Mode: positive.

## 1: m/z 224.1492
99.0442 6 C5H7O2+ loss of C4H15NO3
101.0597 7 C5H9O2+ loss of C4H13NO3
103.0754 22 C5H11O2+ loss of C4H11NO3
117.0910 10 C6H13O2+ loss of C3H9NO3
131.0703 100 C6H11O3+ loss of C3H11NO2
175.9341 5
178.1222 17
206.0818 7
206.1162 9
207.1235 5 C9H19O5+ loss of NH3
Best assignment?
C9H22NO5+; most likely C9H18O5 as [M+NH4]+. No structure assigned. RT = 3.7 min.
Chance of each structure for C9H18O5 [M+NH4]+: CC(O)COC(C)COC(C)C(=O)O (in silico) (10%); something else (90%)

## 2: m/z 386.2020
87.0442 10 C4H7O2+
89.0598 9 C4H9O2+
99.0441 100 C5H7O2+
103.0390 10 C4H7O3+
103.0754 10 C5H11O2+
117.0547 21 C5H9O3+
161.0810 15 C7H13O4+
323.1726 12
351.1074 9
351.1448 8
Identity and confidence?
C15H32NO10+; most likely C15H28O10 as [M+NH4]+. No structure assigned. Likely class: Carboxylic acids and derivatives. RT = 3.8 min

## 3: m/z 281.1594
87.0442 11 C4H7O2+ loss of C8H18O5
103.0390 100 C4H7O3+ loss of C8H18O4
109.0649 8 C7H9O+ loss of C5H16O6
147.0652 11 C6H11O4+ loss of C6H14O3
175.1115 8
189.0909 9
217.1214 8
236.1278 8
263.1339 9
264.1228 11
What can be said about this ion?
C12H25O7+; most likely C12H24O7 as [M+H]+. No structure assigned. Likely class: Carboxylic acids and derivatives. RT = 3.8 min

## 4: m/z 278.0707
231.0753 6
232.0645 9 C10H10N5S+ loss of CH2O2
232.0835 8 C10H10N5O2+ loss of CH2S
247.0702 3
260.0603 100 C11H10N5OS+ loss of H2O
263.0472 15 C10H9N5O2S+•
278.0711 25 C11H12N5O2S+ (precursor)
Which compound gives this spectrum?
Best ion formula, uncertain: C11H12N5O2S+. RT = 3.9 min

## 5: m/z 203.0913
79.0544 4
83.0492 13 C5H7O+ loss of C4H8O4
101.0597 3
107.0491 8 C7H7O+ loss of C2H8O4
111.0440 21 C6H7O2+ loss of C3H8O3
115.0753 4 C6H11O2+ loss of C3H4O3
129.0546 20 C6H9O3+ loss of C3H6O2
135.0440 14 C8H7O2+ loss of CH8O3
143.0703 100 C7H11O3+ loss of C2H4O2
What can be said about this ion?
C9H15O5+; most likely C9H14O5 as [M+H]+. No structure assigned. RT = 3.9 min.
Chance of each structure for C9H14O5 [M+H]+: 2-[5-(2-methoxy-2-oxoethyl)oxolan-2-yl]acetic acid, COC(=O)CC1CCC(CC(=O)O)O1 (in silico) (8%); 5-(3-methoxy-3-oxopropyl)oxolane-2-carboxylic acid, COC(=O)CCC1CCC(C(=O)O)O1 (4%); something else (88%)

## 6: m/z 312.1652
87.0442 18 C4H7O2+
89.0598 17 C4H9O2+
99.0441 100 C5H7O2+
103.0390 5 C4H7O3+
117.0547 31 C5H9O3+ loss of C7H17NO5
131.0704 6 C6H11O3+ loss of C6H15NO5
133.0860 10 C6H13O3+ loss of C6H13NO5
175.0970 4
294.1035 4
294.1405 4
Best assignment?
C12H26NO8+; most likely C12H22O8 as [M+NH4]+. No structure assigned. RT = 3.9 min.
Chance of each structure for C12H22O8 [M+NH4]+: O=C(O)CCOCCOCCOCCOCCC(=O)O (27%); something else (73%)

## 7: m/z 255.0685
78.9850 67 CH3O2S+ loss of C11H12O2
103.0390 15 C4H7O3+ loss of C8H8OS
105.0005 4
123.0111 100 C3H7O3S+ loss of C9H8O
123.0249 15
132.9954 10 C4H5O3S+ loss of C8H10O
135.0263 24 C8H7S+ loss of C4H8O4
151.0061 47 C4H7O4S+ loss of C8H8
151.0211 15 C8H7OS+ loss of C4H8O3
255.0686 11 C12H15O4S+ (precursor)
What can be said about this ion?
The ion is C12H15O4S+. This ion alone may not settle the call. RT = 4.0 min

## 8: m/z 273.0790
78.9850 57 CH3O2S+ loss of C11H14O3
103.0390 5 C4H7O3+ loss of C8H10O2S
105.0005 4
123.0111 100 C3H7O3S+ loss of C9H10O2
132.9954 10 C4H5O3S+ loss of C8H12O2
135.0263 8 C8H7S+ loss of C4H10O5
151.0061 44 C4H7O4S+ loss of C8H10O
255.0682 5 C12H15O4S+ loss of H2O
Best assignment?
C12H17O5S+; most likely C12H16O5S as [M+H]+. No structure assigned. RT = 4.1 min

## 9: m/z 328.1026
85.0285 39 C4H5O2+
89.0598 89 C4H9O2+
120.0444 100 C7H6NO+
127.0390 23 C6H7O3+
133.0859 24 C6H13O3+ loss of C8H5NO5
138.0550 40 C7H8NO2+ loss of C7H10O6
146.0237 42
148.0393 24 C8H6NO2+ loss of C6H12O6
310.0929 38 C14H16NO7+ loss of H2O
328.1033 32 C14H18NO8+ (precursor)
Which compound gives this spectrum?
C14H18NO8+; most likely C14H17NO8 as [M+H]+. No structure assigned. RT = 4.1 min

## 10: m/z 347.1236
138.0550 12 C7H8NO2+
166.0500 13 C8H8NO3+ loss of C9H11NO3
182.0811 14 C9H12NO3+ loss of C8H7NO3
226.0865 20 C14H12NO2+ loss of C3H7NO4
241.0975 25 C14H13N2O2+ loss of C3H6O4
268.0972 14 C16H14NO3+ loss of CH5NO3
269.0922 13 C15H13N2O3+ loss of C2H6O3
287.1027 28 C15H15N2O4+ loss of C2H4O2
301.1183 26 C16H17N2O4+ loss of CH2O2
347.1239 100 C17H19N2O6+ (precursor)
Which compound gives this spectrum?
C17H19N2O6+; most likely C17H18N2O6 as [M+H]+. No structure assigned. RT = 4.1 min

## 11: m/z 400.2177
87.0442 17 C4H7O2+
89.0598 17 C4H9O2+
103.0390 100 C4H7O3+
133.0859 15 C6H13O3+
307.1753 9 C14H27O7+ loss of C2H7NO3
319.1181 10
347.1125 9
347.1500 8
365.1237 15
383.1344 9
Identity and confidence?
C16H34NO10+; most likely C16H30O10 as [M+NH4]+. No structure assigned. RT = 4.2 min

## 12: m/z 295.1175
117.0546 46 C5H9O3+ loss of C10H10O3
127.0026 25 C5H3O4+ loss of C10H16O2
141.0182 34 C6H5O4+ loss of C9H14O2
145.1012 23 C11H13+ loss of C4H6O6
147.0804 26 C10H11O+ loss of C5H8O5
151.0026 63
189.0909 31 C12H13O2+ loss of C3H6O4
237.0757 40 C12H13O5+ loss of C3H6O
253.1070 100 C13H17O5+ loss of C2H2O
295.1187 58 C15H19O6+ (precursor)
What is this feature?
C15H19O6+; most likely C15H18O6 as [M+H]+. No structure assigned. RT = 4.3 min

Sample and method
Source given for the study: environmental samples
Instrument: Q Exactive
Study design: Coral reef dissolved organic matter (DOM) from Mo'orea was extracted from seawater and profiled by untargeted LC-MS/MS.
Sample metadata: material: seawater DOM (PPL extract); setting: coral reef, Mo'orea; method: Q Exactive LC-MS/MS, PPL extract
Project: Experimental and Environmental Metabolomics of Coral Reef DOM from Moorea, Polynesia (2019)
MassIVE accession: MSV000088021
